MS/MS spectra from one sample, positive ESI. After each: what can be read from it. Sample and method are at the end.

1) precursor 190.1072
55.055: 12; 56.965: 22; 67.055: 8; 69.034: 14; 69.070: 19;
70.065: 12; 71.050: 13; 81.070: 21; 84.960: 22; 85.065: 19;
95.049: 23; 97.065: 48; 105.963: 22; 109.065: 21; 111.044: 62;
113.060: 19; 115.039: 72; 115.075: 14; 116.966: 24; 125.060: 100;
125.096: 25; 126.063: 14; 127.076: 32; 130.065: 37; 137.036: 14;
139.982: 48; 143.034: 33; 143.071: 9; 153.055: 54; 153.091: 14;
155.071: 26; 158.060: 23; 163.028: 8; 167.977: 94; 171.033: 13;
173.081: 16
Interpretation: C8H16NO4+; most likely C8H12O4 as [M+NH4]+. No structure assigned. RT 0.9 min.

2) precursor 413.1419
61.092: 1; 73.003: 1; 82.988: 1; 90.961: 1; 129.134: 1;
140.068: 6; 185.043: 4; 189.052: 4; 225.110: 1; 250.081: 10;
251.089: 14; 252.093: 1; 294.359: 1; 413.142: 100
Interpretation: Fragment formulas: 251.089 C11H16NaO5+, 225.110 C10H18NaO4+, 189.052 C9H10NaO3+, 185.043 C6H10NaO5+. C17H26NaO10+; most likely C17H26O10 as [M+Na]+. No structure assigned. RT 0.9 min.
Possible structures for C17H26O10 [M+Na]+ (probability): COc1cc(CC(O)CO)cc(OC)c1OC1OC(CO)C(O)C(O)C1O: 0.48; none of these: 0.52

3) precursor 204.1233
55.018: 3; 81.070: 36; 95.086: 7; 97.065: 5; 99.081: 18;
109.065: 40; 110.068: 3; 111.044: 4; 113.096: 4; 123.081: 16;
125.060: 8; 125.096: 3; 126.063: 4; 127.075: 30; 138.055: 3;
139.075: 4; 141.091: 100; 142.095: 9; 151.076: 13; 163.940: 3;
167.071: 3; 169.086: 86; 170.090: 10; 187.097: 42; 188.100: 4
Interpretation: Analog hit: gamma-Octanolactone | CCCCC1CCC(=O)O1 | [M+NH4]+ | delta +43.9898 | +CO2. (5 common, 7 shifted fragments) That gives C9H14O4 ([M+NH4]+). The scaffold is a hypothesis. RT 0.9 min.

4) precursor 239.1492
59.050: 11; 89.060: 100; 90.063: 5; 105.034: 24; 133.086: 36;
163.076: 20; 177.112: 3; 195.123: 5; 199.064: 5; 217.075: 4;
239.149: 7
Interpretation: Assigned ions: 133.086 C6H13O3+, 89.060 C4H9O2+. The ion is C10H23O6+. Class: Organooxygen compounds. May be an in-source fragment. RT 1.0 min.

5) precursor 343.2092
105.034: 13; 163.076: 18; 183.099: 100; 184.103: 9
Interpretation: The ion is C16H32NaO6+. RT 1.0 min.

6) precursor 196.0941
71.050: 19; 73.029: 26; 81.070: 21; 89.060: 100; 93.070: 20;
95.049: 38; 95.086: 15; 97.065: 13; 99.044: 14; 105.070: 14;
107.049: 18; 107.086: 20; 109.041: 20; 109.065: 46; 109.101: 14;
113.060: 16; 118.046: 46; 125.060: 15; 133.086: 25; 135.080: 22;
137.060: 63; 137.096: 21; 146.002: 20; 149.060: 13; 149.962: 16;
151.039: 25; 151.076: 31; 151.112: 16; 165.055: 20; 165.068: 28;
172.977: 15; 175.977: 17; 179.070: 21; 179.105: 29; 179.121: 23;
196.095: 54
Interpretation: The ion is C8H15NNaO3+. This ion alone may not settle the call. RT 1.0 min.

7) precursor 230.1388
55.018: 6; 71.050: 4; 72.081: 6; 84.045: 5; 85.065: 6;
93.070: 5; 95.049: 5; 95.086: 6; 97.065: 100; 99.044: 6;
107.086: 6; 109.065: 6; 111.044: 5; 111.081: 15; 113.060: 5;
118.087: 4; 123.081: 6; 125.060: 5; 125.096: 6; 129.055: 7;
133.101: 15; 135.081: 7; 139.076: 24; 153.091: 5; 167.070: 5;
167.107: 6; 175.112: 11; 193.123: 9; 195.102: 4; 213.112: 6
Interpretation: C11H20NO4+; most likely C11H16O4 as [M+NH4]+. No structure assigned. RT 1.1 min.

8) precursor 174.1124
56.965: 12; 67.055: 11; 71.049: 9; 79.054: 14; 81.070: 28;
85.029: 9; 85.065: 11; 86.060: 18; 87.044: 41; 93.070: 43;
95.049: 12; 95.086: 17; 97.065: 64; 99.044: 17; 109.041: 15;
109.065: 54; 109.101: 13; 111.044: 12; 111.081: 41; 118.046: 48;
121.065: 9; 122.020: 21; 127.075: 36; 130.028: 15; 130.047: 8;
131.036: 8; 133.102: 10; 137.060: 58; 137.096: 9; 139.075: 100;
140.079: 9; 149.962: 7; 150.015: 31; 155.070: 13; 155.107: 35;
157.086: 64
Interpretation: C8H16NO3+; most likely C8H12O3 as [M+NH4]+. No structure assigned. RT 1.1 min.

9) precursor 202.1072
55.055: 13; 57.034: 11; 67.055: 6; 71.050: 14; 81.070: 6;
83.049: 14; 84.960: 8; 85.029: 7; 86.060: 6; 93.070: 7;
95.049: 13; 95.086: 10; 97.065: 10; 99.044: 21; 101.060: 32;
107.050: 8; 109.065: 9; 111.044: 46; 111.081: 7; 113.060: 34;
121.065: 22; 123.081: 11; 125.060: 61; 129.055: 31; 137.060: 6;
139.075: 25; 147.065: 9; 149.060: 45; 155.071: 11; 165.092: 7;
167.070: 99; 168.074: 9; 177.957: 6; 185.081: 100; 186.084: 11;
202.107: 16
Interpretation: The ion is C9H16NO4+. RT 1.1 min.

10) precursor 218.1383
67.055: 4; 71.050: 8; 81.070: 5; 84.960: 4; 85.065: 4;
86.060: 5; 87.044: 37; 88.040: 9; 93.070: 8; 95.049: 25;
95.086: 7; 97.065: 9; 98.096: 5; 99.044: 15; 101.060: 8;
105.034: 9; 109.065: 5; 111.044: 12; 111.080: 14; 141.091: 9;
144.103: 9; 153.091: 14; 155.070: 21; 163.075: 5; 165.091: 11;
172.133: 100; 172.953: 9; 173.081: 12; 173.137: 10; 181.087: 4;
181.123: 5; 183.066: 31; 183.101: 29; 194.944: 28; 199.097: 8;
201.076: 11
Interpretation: The ion is C10H20NO4+. Class: Carboxylic acids and derivatives. RT 1.1 min.

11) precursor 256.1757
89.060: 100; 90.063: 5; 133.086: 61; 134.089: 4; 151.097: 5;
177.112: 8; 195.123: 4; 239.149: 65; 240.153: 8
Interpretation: [M+NH4]+ of C10H22O6: pentaethylene glycol, OCCOCCOCCOCCOCCO. Class: Organooxygen compounds. RT 1.2 min.
Possible structures for C10H22O6 [M+NH4]+ (probability): pentaethylene glycol, OCCOCCOCCOCCOCCO: 0.91; none of these: 0.09

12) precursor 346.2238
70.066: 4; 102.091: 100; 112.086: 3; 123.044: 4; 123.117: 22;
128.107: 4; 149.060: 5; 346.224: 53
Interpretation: C17H32NO6+; most likely C17H31NO6 as [M+H]+. No structure assigned. RT 1.2 min.
Possible structures for C17H31NO6 [M+H]+ (probability): CC1(C)CC(OC(=O)CCC(=O)OCCO)CC(C)(C)N1CCO (in silico): 0.16; CC1(C)CC(OCCOC(=O)CCC(=O)O)CC(C)(C)N1CCO (in silico): 0.05; none of these: 0.79

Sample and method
Organism: Homo sapiens
MS platform: Q Exactive
Method: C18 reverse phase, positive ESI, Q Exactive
Extract: ethanol-water (9:1)
Material: arm skin swab
Time: day 14
MassIVE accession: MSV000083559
